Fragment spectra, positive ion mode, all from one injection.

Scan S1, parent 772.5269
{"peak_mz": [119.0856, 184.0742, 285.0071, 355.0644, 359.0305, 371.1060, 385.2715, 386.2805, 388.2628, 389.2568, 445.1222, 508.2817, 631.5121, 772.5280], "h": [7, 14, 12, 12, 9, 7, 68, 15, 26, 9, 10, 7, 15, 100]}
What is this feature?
Composition C45H75NO7P+; not identified further. Class: Glycerophospholipids. RT 12.8 min.
Peak assignments: 119.0856: C9H11+; 184.0742: C5H15NO4P+; 386.2805: C21H41NO3P+; 508.2817: C27H43NO6P+; 631.5121: C43H67O3+; 772.5280: C45H75NO7P+ precursor

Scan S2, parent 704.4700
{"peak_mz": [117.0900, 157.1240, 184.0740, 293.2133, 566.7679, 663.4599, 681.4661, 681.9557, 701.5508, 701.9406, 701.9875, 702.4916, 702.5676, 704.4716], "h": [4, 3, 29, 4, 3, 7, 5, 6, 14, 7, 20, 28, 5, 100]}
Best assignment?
Level 3: PC O-32:8 | C40H66NO7P | [M+H]+. Sum composition; the individual chains are not resolved. RT 12.7 min.
Peak assignments: 117.0900: C6H13O2+; 184.0740: C5H15NO4P+; 293.2133: C18H29O3+; 663.4599: C38H66NO6P+•; 704.4716: C40H67NO7P+ precursor

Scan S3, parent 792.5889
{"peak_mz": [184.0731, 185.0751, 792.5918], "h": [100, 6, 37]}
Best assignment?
Lipid: PC O-38:6 (C46H82NO7P, [M+H]+). Sum composition; the individual chains are not resolved. RT 11.5 min.
Peak assignments: 184.0731: C5H15NO4P+; 792.5918: C46H83NO7P+ precursor

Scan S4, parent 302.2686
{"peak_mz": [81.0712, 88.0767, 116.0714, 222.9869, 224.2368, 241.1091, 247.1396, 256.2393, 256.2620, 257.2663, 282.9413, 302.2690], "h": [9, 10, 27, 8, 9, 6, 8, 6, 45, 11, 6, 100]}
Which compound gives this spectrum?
Composition C17H36NO3+; not identified further. RT 7.1 min.
Peak assignments: 81.0712: C6H9+; 88.0767: C4H10NO+; 116.0714: C5H10NO2+; 224.2368: C15H30N+ loss of C2H6O3; 256.2620: C16H34NO+ loss of CH2O2; 302.2690: C17H36NO3+ precursor

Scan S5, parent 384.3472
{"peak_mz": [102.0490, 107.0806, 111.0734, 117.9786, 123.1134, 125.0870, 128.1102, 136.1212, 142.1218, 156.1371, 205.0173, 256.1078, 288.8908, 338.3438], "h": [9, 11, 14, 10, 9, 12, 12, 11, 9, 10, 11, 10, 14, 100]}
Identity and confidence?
Composition C23H46NO3+; not identified further. RT 10.8 min.
Peak assignments: 142.1218: C8H16NO+; 338.3438: C22H44NO+ loss of CH2O2

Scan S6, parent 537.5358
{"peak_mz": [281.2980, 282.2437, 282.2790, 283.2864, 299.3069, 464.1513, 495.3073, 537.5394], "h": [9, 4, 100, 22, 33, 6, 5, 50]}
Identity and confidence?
Likely formula C34H68N2O2 ([M+H]+, ion C34H69N2O2+). Class: Fatty Acyls. RT 11.8 min.
Candidates for C34H68N2O2 [M+H]+, with the chance of each: N-[2-(hexadecanoylamino)ethyl]hexadecanamide, CCCCCCCCCCCCCCCC(=O)NCCNC(=O)CCCCCCCCCCCCCCC 0.56; none of these 0.44
Peak assignments: 282.2437: C17H32NO2+; 282.2790: C18H36NO+; 299.3069: C18H39N2O+; 537.5394: C34H69N2O2+ precursor

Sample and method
Organism or sample type: Mus musculus
Instrument: maXis
Treatment: poly I:C, Streptococcus
Material: urine
Project: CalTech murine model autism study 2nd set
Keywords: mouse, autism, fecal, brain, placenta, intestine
